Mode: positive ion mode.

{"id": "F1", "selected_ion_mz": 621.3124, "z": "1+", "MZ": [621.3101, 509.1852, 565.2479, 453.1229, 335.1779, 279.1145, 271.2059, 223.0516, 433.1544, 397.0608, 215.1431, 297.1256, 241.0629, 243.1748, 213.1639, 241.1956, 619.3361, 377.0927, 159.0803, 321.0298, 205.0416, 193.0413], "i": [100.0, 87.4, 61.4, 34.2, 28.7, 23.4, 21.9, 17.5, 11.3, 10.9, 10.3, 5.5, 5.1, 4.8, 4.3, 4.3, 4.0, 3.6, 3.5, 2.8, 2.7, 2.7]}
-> C33H51O7P2+; most likely C33H50O7P2 as [M+H]+. No structure assigned. Estimated probability 0.96. Elutes at 4.6 min.
Candidates for C33H50O7P2 [M+H]+, with the chance of each: 30% CC(C)(C)c1ccc(OP2OCC3(CO2)COP(=O)(Oc2ccc(C(C)(C)C)cc2C(C)(C)C)OC3)c(C(C)(C)C)c1; 4% CC(C)(C)c1ccc(OP2(=O)OCC3(CO2)COP(=O)(c2ccc(C(C)(C)C)cc2C(C)(C)C)OC3)c(C(C)(C)C)c1 (in silico); 66% none of these

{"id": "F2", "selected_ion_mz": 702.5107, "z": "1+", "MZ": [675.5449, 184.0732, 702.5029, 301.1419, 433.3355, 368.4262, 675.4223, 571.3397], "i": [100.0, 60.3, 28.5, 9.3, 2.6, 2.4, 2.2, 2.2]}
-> PC 30:2, C38H72NO8P, [M+H]+; phosphatidylcholine by its class-specific fragments. Elutes at 5.1 min.

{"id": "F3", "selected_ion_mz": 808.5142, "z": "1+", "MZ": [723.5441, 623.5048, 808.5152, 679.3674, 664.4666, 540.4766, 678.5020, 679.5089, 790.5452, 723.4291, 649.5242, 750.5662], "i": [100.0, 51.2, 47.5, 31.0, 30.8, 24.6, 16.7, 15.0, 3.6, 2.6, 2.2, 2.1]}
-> Level 3: PS 38:6 | C44H74NO10P | [M+H]+. Elutes at 5.2 min.

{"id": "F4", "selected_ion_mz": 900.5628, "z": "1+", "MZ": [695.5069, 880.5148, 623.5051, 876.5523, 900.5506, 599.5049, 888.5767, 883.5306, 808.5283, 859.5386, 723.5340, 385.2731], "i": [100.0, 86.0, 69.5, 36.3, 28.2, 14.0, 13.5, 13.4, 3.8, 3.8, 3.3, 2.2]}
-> Level 3: PI 38:6 | C47H79O13P | [M+NH4]+. Elutes at 5.2 min.

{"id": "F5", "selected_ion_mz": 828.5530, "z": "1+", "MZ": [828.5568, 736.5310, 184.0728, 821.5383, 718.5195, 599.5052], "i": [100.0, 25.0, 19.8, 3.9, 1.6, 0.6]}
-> Level 3: PC 40:9 | C48H78NO8P | [M+H]+. Elutes at 5.3 min.

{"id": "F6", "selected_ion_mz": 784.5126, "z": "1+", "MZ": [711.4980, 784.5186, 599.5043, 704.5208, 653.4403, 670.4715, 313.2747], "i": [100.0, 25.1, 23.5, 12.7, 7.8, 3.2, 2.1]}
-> The ion is C42H75NO10P+. Estimated probability 0.92. Elutes at 5.3 min.

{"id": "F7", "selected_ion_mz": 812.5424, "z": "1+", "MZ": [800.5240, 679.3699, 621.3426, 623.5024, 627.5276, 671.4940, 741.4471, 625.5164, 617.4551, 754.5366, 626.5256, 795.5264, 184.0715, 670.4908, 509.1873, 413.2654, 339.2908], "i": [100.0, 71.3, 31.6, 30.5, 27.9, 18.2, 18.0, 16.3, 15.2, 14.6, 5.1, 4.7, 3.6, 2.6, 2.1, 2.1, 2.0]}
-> [M+NH4]+ of PG 38:6, C44H75O10P (rule-based lipid annotation). Elutes at 5.4 min.

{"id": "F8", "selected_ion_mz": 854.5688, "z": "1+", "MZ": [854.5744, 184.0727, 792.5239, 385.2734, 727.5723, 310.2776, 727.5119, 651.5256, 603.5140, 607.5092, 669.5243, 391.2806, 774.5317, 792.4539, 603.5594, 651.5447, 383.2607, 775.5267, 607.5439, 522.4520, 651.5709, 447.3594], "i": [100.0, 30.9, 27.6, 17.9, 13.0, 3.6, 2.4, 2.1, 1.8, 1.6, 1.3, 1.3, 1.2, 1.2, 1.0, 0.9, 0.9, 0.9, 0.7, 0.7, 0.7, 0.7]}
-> phosphatidylcholine; PC 42:10; C50H80NO8P; [M+H]+. Elutes at 5.5 min.

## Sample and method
Species: Mus musculus
Material: retinal tissue
Genotype: Abca1/Abcg1 double knockout, rod specific
Time: 1 year old
Project: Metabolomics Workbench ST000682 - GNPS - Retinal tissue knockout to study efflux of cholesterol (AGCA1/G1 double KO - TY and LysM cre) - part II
